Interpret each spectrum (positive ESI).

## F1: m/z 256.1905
221.080/9 | 193.086/10 | 157.101/10 <C12H13+ loss of C2H13NO3> | 147.080/9 | 140.107/16 | 135.081/11 | 133.101/9 | 123.081/10 | 119.086/13 <C9H11+ loss of C5H15NO3> | 107.086/12 <C8H11+ loss of C6H15NO3> | 105.070/11 <C8H9+ loss of C6H17NO3> | 99.045/11 <C5H7O2+ loss of C9H19NO> | 95.086/13 <C7H11+ loss of C7H15NO3> | 93.070/11 <C7H9+ loss of C7H17NO3> | 81.070/12 <C6H9+ loss of C8H17NO3> | 74.097/100 | 57.071/10 <C4H9+ loss of C10H17NO3> | 55.935/11
-> Ion formula C14H26NO3+; adduct and structure open. (p = 0.99). Retention 2.4 min.

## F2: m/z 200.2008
200.201/19 <precursor> | 184.076/15 | 176.974/14 | 158.118/9 | 157.101/7 | 146.961/7 | 143.163/10 | 142.159/100 <C9H20N+ loss of C3H6O> | 140.107/46 | 137.096/8 | 128.951/15 | 123.080/11 | 119.086/11 | 100.112/53 <C6H14N+ loss of C6H12O> | 95.086/17 <C7H11+ loss of C5H15NO> | 81.070/7 <C6H9+ loss of C6H17NO> | 58.066/9 <C3H8N+ loss of C9H18O> | 55.935/7
-> Likely formula C12H25NO ([M+H]+, ion C12H26NO+). (p = 0.97). Retention 2.1 min.

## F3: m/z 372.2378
155.106/5 <C9H15O2+> | 151.039/4 | 139.075/3 | 137.060/9 <C8H9O2+> | 133.086/5 | 120.056/7 | 117.091/3 | 117.055/20 <C5H9O3+> | 99.044/3 | 97.065/3 | 95.086/3 | 89.060/14 <C4H9O2+> | 75.100/5 | 74.097/100 | 73.065/4 | 59.050/8 <C3H7O+> | 57.071/7 <C4H9+> | 55.935/2
-> Ion formula C19H34NO6+; adduct and structure open. (p = 0.97). Retention 2.3 min.

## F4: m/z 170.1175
170.118/32 <precursor> | 154.123/49 | 153.091/32 <C9H13O2+ loss of NH3> | 148.977/69 | 135.081/32 | 130.967/34 | 128.951/38 | 125.096/100 <C8H13O+ loss of CH3NO> | 124.112/38 <C8H14N+ loss of CH2O2> | 109.101/41 <C8H13+ loss of CH3NO2> | 107.086/90 <C8H11+ loss of CH5NO2> | 97.102/98 <C7H13+ loss of C2H3NO2> | 93.070/34 <C7H9+ loss of C2H7NO2> | 83.086/97 <C6H11+ loss of C3H5NO2> | 81.070/29 <C6H9+ loss of C3H7NO2> | 79.055/50 <C6H7+ loss of C3H9NO2> | 67.055/47 <C5H7+ loss of C4H9NO2> | 55.055/68 <C4H7+ loss of C5H9NO2>
-> Ion formula C9H16NO2+; adduct and structure open. (p = 1.00). Retention 2.3 min.

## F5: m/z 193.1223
175.112/27 <C12H15O+ loss of H2O> | 175.075/30 | 170.973/26 | 154.123/94 | 149.096/59 | 147.117/33 <C11H15+ loss of CH2O2> | 147.080/68 | 141.970/28 | 137.096/31 <C9H13O+ loss of C3H4O> | 135.117/100 <C10H15+ loss of C2H2O2> | 135.080/58 | 133.101/37 | 121.101/26 | 119.086/71 <C9H11+ loss of C3H6O2> | 107.086/82 <C8H11+ loss of C4H6O2> | 105.070/40 <C8H9+ loss of C4H8O2> | 93.070/67 <C7H9+ loss of C5H8O2> | 91.055/35 <C7H7+ loss of C5H10O2>
-> Ion formula C12H17O2+; adduct and structure open. (p = 1.00). Retention 2.4 min.

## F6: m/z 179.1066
179.107/95 <precursor> | 176.974/30 | 163.112/46 | 161.096/36 <C11H13O+ loss of H2O> | 135.117/47 <C10H15+ loss of CO2> | 135.080/71 | 133.101/74 | 123.081/35 | 121.101/100 | 121.065/32 <C8H9O+ loss of C3H6O> | 119.086/43 <C9H11+ loss of C2H4O2> | 107.086/79 <C8H11+ loss of C3H4O2> | 105.070/45 <C8H9+ loss of C3H6O2> | 95.086/28 <C7H11+ loss of C4H4O2> | 95.050/26 <C6H7O+ loss of C5H8O> | 93.070/65 <C7H9+ loss of C4H6O2> | 81.070/30 <C6H9+ loss of C5H6O2> | 79.055/29 <C6H7+ loss of C5H8O2>
-> Ion formula C11H15O2+; adduct and structure open. (p = 1.00). Retention 2.5 min.

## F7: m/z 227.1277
187.051/41 | 183.101/26 <C10H15O3+ loss of C2H4O> | 169.086/71 <C9H13O3+ loss of C3H6O> | 167.070/34 <C9H11O3+ loss of C3H8O> | 165.091/38 <C10H13O2+ loss of C2H6O2> | 151.112/54 <C10H15O+ loss of C2H4O3> | 151.075/26 <C9H11O2+ loss of C3H8O2> | 149.096/32 | 133.101/58 | 123.081/49 | 121.101/31 | 107.086/42 <C8H11+ loss of C4H8O4> | 105.070/26 <C8H9+ loss of C4H10O4> | 99.044/31 <C5H7O2+ loss of C7H12O2> | 95.086/40 <C7H11+ loss of C5H8O4> | 93.070/100 <C7H9+ loss of C5H10O4> | 81.070/34 <C6H9+ loss of C6H10O4> | 71.050/30 <C4H7O+ loss of C8H12O3>
-> Likely formula C12H18O4 ([M+H]+, ion C12H19O4+). (p = 0.95). Retention 2.4 min.

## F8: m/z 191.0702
191.070/58 <precursor> | 175.111/35 | 149.096/24 | 147.117/45 | 147.080/50 | 145.101/33 | 145.065/100 <C10H9O+ loss of CH2O2> | 135.117/47 | 135.080/42 | 133.101/53 | 131.086/25 | 119.086/49 <C9H11+ loss of C2O3> | 117.070/85 <C9H9+ loss of C2H2O3> | 107.086/45 <C8H11+ loss of C3O3> | 105.070/67 <C8H9+ loss of C3H2O3> | 93.070/46 <C7H9+ loss of C4H2O3> | 91.055/26 <C7H7+ loss of C4H4O3> | 72.081/82
-> Ion formula C11H11O3+; adduct and structure open. (p = 1.00). Retention 2.5 min.

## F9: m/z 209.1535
209.153/41 <precursor> | 165.091/39 <C10H13O2+ loss of C3H8> | 153.091/54 <C9H13O2+ loss of C4H8> | 151.112/76 <C10H15O+ loss of C3H6O> | 149.096/100 | 135.117/63 <C10H15+ loss of C3H6O2> | 135.080/47 | 133.101/43 | 125.096/72 <C8H13O+ loss of C5H8O> | 123.081/42 | 121.101/48 | 109.065/58 <C7H9O+ loss of C6H12O> | 107.086/83 <C8H11+ loss of C5H10O2> | 99.044/34 <C5H7O2+ loss of C8H14> | 95.086/39 <C7H11+ loss of C6H10O2> | 93.070/85 <C7H9+ loss of C6H12O2> | 81.070/37 <C6H9+ loss of C7H12O2> | 71.050/45 <C4H7O+ loss of C9H14O>
-> Ion formula C13H21O2+; adduct and structure open. (p = 1.00). Retention 2.3 min.

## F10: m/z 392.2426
392.241/27 <precursor> | 315.194/17 | 287.200/18 | 270.194/19 | 269.190/89 <C19H25O+ loss of C3H9NO4> | 267.101/28 | 259.168/17 | 253.085/18 | 251.179/54 | 227.143/21 | 213.163/18 | 213.128/28 <C15H17O+ loss of C7H17NO4> | 209.132/61 <C16H17+ loss of C6H17NO5> | 171.116/18 <C13H15+> | 159.117/20 | 149.096/29 | 74.097/100 | 60.045/22
-> Ion formula C22H34NO5+; adduct and structure open. (p = 0.98). Retention 2.2 min.

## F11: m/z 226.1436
200.070/20 | 184.133/74 <C10H18NO2+ loss of C2H2O> | 169.086/15 <C9H13O3+ loss of C3H7N> | 166.122/28 <C10H16NO+ loss of C2H4O2> | 165.091/14 <C10H13O2+ loss of C2H7NO> | 149.096/100 | 140.107/16 <C8H14NO+ loss of C4H6O2> | 125.096/21 <C8H13O+ loss of C4H7NO2> | 123.081/26 | 121.101/25 | 109.065/16 <C7H9O+ loss of C5H11NO2> | 107.086/26 <C8H11+ loss of C4H9NO3> | 95.086/23 <C7H11+ loss of C5H9NO3> | 93.070/29 <C7H9+ loss of C5H11NO3> | 81.070/18 <C6H9+ loss of C6H11NO3> | 79.055/14 <C6H7+ loss of C6H13NO3> | 60.045/13 <C2H6NO+ loss of C10H14O2> | 56.050/33 <C3H6N+ loss of C9H14O3>
-> Ion formula C12H20NO3+; adduct and structure open. (p = 0.97). Retention 2.2 min.

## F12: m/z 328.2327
187.112/5 | 161.096/4 | 149.096/4 | 137.060/5 <C8H9O2+ loss of C6H25NO5> | 135.080/3 | 133.086/9 | 123.080/3 | 117.091/21 <C6H13O2+> | 109.065/3 | 107.086/3 | 99.044/6 <C5H7O2+> | 95.050/3 | 93.070/3 | 89.060/29 <C4H9O2+> | 75.100/5 | 74.097/100 | 73.065/24 <C4H9O+> | 57.071/9 <C4H9+>
-> Ion formula C14H34NO7+; adduct and structure open. (p = 0.99). Retention 2.4 min.

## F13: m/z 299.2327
253.195/11 | 211.148/7 | 159.117/6 | 155.085/5 <C12H11+ loss of C4H20N2O3> | 149.096/7 | 137.060/5 <C8H9O2+ loss of C8H22N2O> | 133.101/7 | 123.117/4 <C9H15+ loss of C7H16N2O3> | 119.086/5 <C9H11+ loss of C7H20N2O3> | 109.065/5 <C7H9O+ loss of C9H22N2O2> | 107.086/5 <C8H11+ loss of C8H20N2O3> | 99.044/6 <C5H7O2+> | 95.086/5 <C7H11+> | 93.070/4 <C7H9+> | 81.070/7 <C6H9+> | 75.100/4 | 74.097/100 <C4H12N+> | 57.071/10 <C4H9+>
-> Ion formula C16H31N2O3+; adduct and structure open. This ion alone may not settle the call. (p = 0.90). Retention 2.5 min.

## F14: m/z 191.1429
191.143/49 <precursor> | 170.973/25 | 149.096/66 | 147.117/32 <C11H15+ loss of C2H4O> | 147.080/34 | 145.101/33 | 145.065/28 | 141.970/29 | 135.117/100 <C10H15+ loss of C3H4O> | 135.081/39 | 133.101/44 | 131.086/29 | 121.101/28 | 119.086/35 <C9H11+ loss of C4H8O> | 117.070/25 <C9H9+ loss of C4H10O> | 107.086/84 <C8H11+ loss of C5H8O> | 105.070/41 <C8H9+ loss of C5H10O> | 93.070/50 <C7H9+ loss of C6H10O>
-> Ion formula C13H19O+; adduct and structure open. (p = 1.00). Retention 2.3 min.

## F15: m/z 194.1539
194.154/29 <precursor> | 179.106/11 | 154.122/37 <C9H16NO+ loss of C3H4> | 151.075/13 | 149.096/19 | 141.970/9 | 137.096/13 <C9H13O+ loss of C3H7N> | 136.121/11 | 135.117/100 <C10H15+ loss of C2H5NO> | 135.080/24 | 133.101/12 | 109.101/14 <C8H13+ loss of C4H7NO> | 109.065/11 <C7H9O+ loss of C5H11N> | 107.086/69 <C8H11+ loss of C4H9NO> | 95.086/10 <C7H11+ loss of C5H9NO> | 93.070/44 <C7H9+ loss of C5H11NO> | 60.045/21 <C2H6NO+ loss of C10H14> | 56.050/9 <C3H6N+ loss of C9H14O>
-> Ion formula C12H20NO+; adduct and structure open. (p = 0.99). Retention 2.2 min.

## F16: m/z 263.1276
263.127/64 <precursor> | 247.096/87 | 219.101/100 <C13H15O3+ loss of C2H4O> | 217.122/64 <C14H17O2+ loss of CH2O2> | 205.086/59 <C12H13O3+ loss of C3H6O> | 203.106/58 <C13H15O2+ loss of C2H4O2> | 201.091/71 <C13H13O2+ loss of C2H6O2> | 189.091/56 <C12H13O2+ loss of C3H6O2> | 177.091/64 <C11H13O2+ loss of C4H6O2> | 175.112/69 <C12H15O+ loss of C3H4O3> | 173.096/69 <C12H13O+ loss of C3H6O3> | 161.096/78 <C11H13O+ loss of C4H6O3> | 159.117/60 | 159.081/64 <C11H11O+ loss of C4H8O3> | 147.081/62 | 145.101/68 | 131.086/60 | 119.086/59 <C9H11+ loss of C6H8O4>
-> Ion formula C15H19O4+; adduct and structure open. (p = 1.00). Retention 2.2 min.

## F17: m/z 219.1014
219.101/88 <precursor> | 177.091/52 <C11H13O2+ loss of C2H2O> | 175.112/77 <C12H15O+ loss of CO2> | 175.075/81 <C11H11O2+ loss of C2H4O> | 173.096/66 <C12H13O+ loss of CH2O2> | 161.096/92 <C11H13O+ loss of C2H2O2> | 161.060/50 <C10H9O2+ loss of C3H6O> | 159.117/68 | 159.080/50 <C11H11O+ loss of C2H4O2> | 151.039/84 <C8H7O3+ loss of C5H8> | 147.080/56 | 145.101/75 | 133.101/63 | 133.065/49 <C9H9O+ loss of C4H6O2> | 131.086/100 | 119.086/79 <C9H11+ loss of C4H4O3> | 105.070/81 <C8H9+ loss of C5H6O3> | 93.070/48 <C7H9+ loss of C6H6O3>
-> Ion formula C13H15O3+; adduct and structure open. (p = 0.99). Retention 2.3 min.

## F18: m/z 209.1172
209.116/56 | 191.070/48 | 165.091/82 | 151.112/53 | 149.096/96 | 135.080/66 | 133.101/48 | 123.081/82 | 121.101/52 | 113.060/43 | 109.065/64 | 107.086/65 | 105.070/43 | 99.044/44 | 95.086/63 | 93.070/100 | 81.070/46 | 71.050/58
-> Unknown. Retention 2.4 min.

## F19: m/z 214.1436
173.096/5 | 172.133/26 <C9H18NO2+ loss of C2H2O> | 171.117/7 | 157.101/4 | 155.126/12 | 154.122/100 <C9H16NO+ loss of C2H4O2> | 145.101/6 | 143.085/5 <C11H11+ loss of H9NO3> | 137.096/13 <C9H13O+ loss of C2H7NO2> | 119.086/9 <C9H11+ loss of C2H9NO3> | 109.101/17 <C8H13+ loss of C3H7NO3> | 95.086/10 <C7H11+ loss of C4H9NO3> | 93.070/6 <C7H9+ loss of C4H11NO3> | 91.055/5 <C7H7+ loss of C4H13NO3> | 81.070/5 <C6H9+ loss of C5H11NO3> | 69.070/7 <C5H9+ loss of C6H11NO3> | 67.055/9 <C5H7+ loss of C6H13NO3> | 56.050/15 <C3H6N+ loss of C8H14O3>
-> Ion formula C11H20NO3+; adduct and structure open. (p = 0.99). Retention 2.1 min.

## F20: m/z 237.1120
235.075/81 | 219.101/56 <C13H15O3+ loss of H2O> | 191.107/72 <C12H15O2+ loss of CH2O2> | 179.107/58 <C11H15O2+ loss of C2H2O2> | 177.091/77 <C11H13O2+ loss of C2H4O2> | 175.112/72 <C12H15O+ loss of CH2O3> | 161.096/60 <C11H13O+ loss of C2H4O3> | 149.096/76 | 145.101/50 | 135.081/100 | 133.101/73 | 123.081/52 | 119.086/73 <C9H11+ loss of C4H6O4> | 109.065/57 <C7H9O+ loss of C6H8O3> | 107.086/70 <C8H11+ loss of C5H6O4> | 105.070/53 <C8H9+ loss of C5H8O4> | 99.044/58 <C5H7O2+ loss of C8H10O2> | 93.070/57 <C7H9+ loss of C6H8O4>
-> Ion formula C13H17O4+; adduct and structure open. (p = 0.97). Retention 2.4 min.

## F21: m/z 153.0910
153.091/47 <precursor> | 135.080/36 | 131.974/51 | 125.060/40 <C7H9O2+ loss of C2H4> | 113.964/100 | 111.081/69 <C7H11O+ loss of C2H2O> | 111.044/57 <C6H7O2+ loss of C3H6> | 109.101/100 <C8H13+ loss of CO2> | 109.065/40 <C7H9O+ loss of C2H4O> | 107.086/58 <C8H11+ loss of CH2O2> | 95.086/38 <C7H11+ loss of C2H2O2> | 93.070/86 <C7H9+ loss of C2H4O2> | 93.034/49 <C6H5O+ loss of C3H8O> | 81.070/35 <C6H9+ loss of C3H4O2> | 79.055/38 <C6H7+ loss of C3H6O2> | 72.938/76 | 67.055/50 <C5H7+ loss of C4H6O2> | 56.050/43
-> Ion formula C9H13O2+; adduct and structure open. (p = 1.00). Retention 2.1 min.

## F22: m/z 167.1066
167.106/25 <precursor> | 149.096/38 | 128.951/26 | 125.096/27 <C8H13O+ loss of C2H2O> | 125.060/49 <C7H9O2+ loss of C3H6> | 123.081/98 | 121.101/87 | 121.065/31 <C8H9O+ loss of C2H6O> | 111.044/41 <C6H7O2+ loss of C4H8> | 109.065/69 <C7H9O+ loss of C3H6O> | 107.086/88 <C8H11+ loss of C2H4O2> | 105.070/33 <C8H9+ loss of C2H6O2> | 95.086/100 <C7H11+ loss of C3H4O2> | 93.070/53 <C7H9+ loss of C3H6O2> | 93.034/26 <C6H5O+ loss of C4H10O> | 81.070/70 <C6H9+ loss of C4H6O2> | 79.055/51 <C6H7+ loss of C4H8O2> | 67.055/25 <C5H7+ loss of C5H8O2>
-> Ion formula C10H15O2+; adduct and structure open. (p = 0.99). Retention 2.1 min.

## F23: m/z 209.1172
209.115/47 | 165.091/61 <C10H13O2+ loss of C2H4O> | 153.091/56 <C9H13O2+ loss of C3H4O> | 151.112/64 <C10H15O+ loss of C2H2O2> | 151.075/43 <C9H11O2+ loss of C3H6O> | 149.096/100 | 135.117/47 <C10H15+ loss of C2H2O3> | 135.081/63 | 133.101/46 | 125.096/45 <C8H13O+ loss of C4H4O2> | 123.081/66 | 121.101/45 | 109.065/69 <C7H9O+ loss of C5H8O2> | 107.086/77 <C8H11+ loss of C4H6O3> | 95.086/47 <C7H11+ loss of C5H6O3> | 93.070/99 <C7H9+ loss of C5H8O3> | 81.070/46 <C6H9+ loss of C6H8O3> | 71.050/52 <C4H7O+ loss of C8H10O2>
-> Ion formula C12H17O3+; adduct and structure open. (p = 1.00). Retention 2.3 min.

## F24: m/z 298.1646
177.094/3 | 176.092/39 <C7H14NO4+ loss of C8H10O> | 168.174/3 | 159.065/8 <C7H11O4+ loss of C8H13NO> | 151.112/3 | 144.066/6 | 137.059/3 | 133.101/4 | 123.117/4 <C9H15+ loss of C6H9NO5> | 115.039/5 <C5H7O3+ loss of C10H17NO2> | 99.044/4 | 93.070/3 | 83.086/4 <C6H11+> | 81.070/3 | 75.100/3 | 74.097/100 | 69.070/26 <C5H9+> | 57.071/11 <C4H9+>
-> Ion formula C15H24NO5+; adduct and structure open. (p = 0.99). Retention 2.2 min.

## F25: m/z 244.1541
226.144/16 <C12H20NO3+ loss of H2O> | 201.128/17 | 201.091/16 | 189.091/17 | 187.112/16 | 184.133/15 <C10H18NO2+ loss of C2H4O2> | 182.118/21 <C10H16NO2+ loss of C2H6O2> | 169.086/21 <C9H13O3+ loss of C3H9NO> | 159.081/15 <C11H11O+ loss of CH11NO3> | 158.118/31 <C8H16NO2+ loss of C4H6O2> | 149.096/16 | 145.101/16 | 140.107/100 <C8H14NO+ loss of C4H8O3> | 123.081/17 | 121.101/20 | 95.086/21 <C7H11+ loss of C5H11NO4> | 93.070/16 <C7H9+ loss of C5H13NO4> | 60.045/85 <C2H6NO+ loss of C10H16O3>
-> Ion formula C12H22NO4+; adduct and structure open. (p = 1.00). Retention 2.2 min.

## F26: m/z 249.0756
249.075/100 <precursor> | 222.961/18 | 205.122/17 | 203.070/16 <C12H11O3+ loss of CH2O2> | 191.106/17 | 191.070/90 <C11H11O3+ loss of C2H2O2> | 189.091/15 | 187.112/15 | 187.075/16 <C12H11O2+ loss of CH2O3> | 175.075/15 <C11H11O2+ loss of C2H2O3> | 163.075/26 <C10H11O2+ loss of C3H2O3> | 161.096/20 <C11H13O+ loss of C2O4> | 151.039/55 <C8H7O3+ loss of C5H6O2> | 147.080/17 | 145.101/20 | 133.101/19 | 119.086/17 <C9H11+ loss of C4H2O5> | 105.070/18 <C8H9+ loss of C5H4O5>
-> Ion formula C13H13O5+; adduct and structure open. (p = 0.99). Retention 2.1 min.

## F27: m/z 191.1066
191.107/12 <precursor> | 178.026/8 | 170.973/10 | 149.096/14 | 147.117/8 <C11H15+ loss of CO2> | 147.080/10 | 146.060/10 | 145.101/9 | 141.970/10 | 135.117/100 <C10H15+ loss of C2O2> | 135.080/17 | 133.101/18 | 131.086/9 | 119.086/11 <C9H11+ loss of C3H4O2> | 107.086/53 <C8H11+ loss of C4H4O2> | 105.070/13 <C8H9+ loss of C4H6O2> | 93.070/36 <C7H9+ loss of C5H6O2> | 60.045/21
-> Ion formula C12H15O2+; adduct and structure open. (p = 1.00). Retention 2.2 min.

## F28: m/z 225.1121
184.133/48 | 179.107/47 <C11H15O2+ loss of CH2O2> | 165.091/60 <C10H13O2+ loss of C2H4O2> | 151.112/42 <C10H15O+ loss of C2H2O3> | 149.096/100 | 140.107/54 | 133.101/67 | 125.096/75 <C8H13O+ loss of C4H4O3> | 123.081/83 | 121.101/65 | 119.086/52 <C9H11+ loss of C3H6O4> | 109.065/49 <C7H9O+ loss of C5H8O3> | 107.086/73 <C8H11+ loss of C4H6O4> | 99.044/49 <C5H7O2+ loss of C7H10O2> | 95.086/50 <C7H11+ loss of C5H6O4> | 93.070/87 <C7H9+ loss of C5H8O4> | 81.070/43 <C6H9+ loss of C6H8O4> | 71.050/42 <C4H7O+ loss of C8H10O3>
-> Ion formula C12H17O4+; adduct and structure open. (p = 0.99). Retention 2.3 min.

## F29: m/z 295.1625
295.163/100 <precursor> | 236.125/63 <C11H19NNaO3+ loss of C2H5NO> | 233.116/15 | 191.106/13 <C12H15O2+ loss of CH9N2NaO2> | 189.091/13 <C12H13O2+ loss of CH11N2NaO2> | 173.096/12 <C12H13O+ loss of CH11N2NaO3> | 161.096/17 <C11H13O+ loss of C2H11N2NaO3> | 159.117/12 | 147.080/12 | 145.101/12 | 135.080/13 | 119.086/14 <C9H11+ loss of C4H13N2NaO4> | 107.049/19 <C7H7O+ loss of C6H17N2NaO3> | 99.044/15 <C5H7O2+ loss of C8H17N2NaO2> | 95.050/12 <C6H7O+> | 93.070/12 <C7H9+> | 74.097/54 <C4H12N+> | 59.050/13 <C3H7O+>
-> Ion formula C13H24N2NaO4+; adduct and structure open. This ion alone may not settle the call. (p = 0.96). Retention 2.4 min.

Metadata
Source given for the study: environmental samples
MS platform: Q Exactive HF
Preparation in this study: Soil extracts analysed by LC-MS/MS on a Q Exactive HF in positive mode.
Setting: forest
Material: forest soil
Method: positive mode LC-MS/MS, Q Exactive HF
Data set: Tuebingen Forest Soil Meta-Metabolome
Tags: Soil, Meta-Metabolome
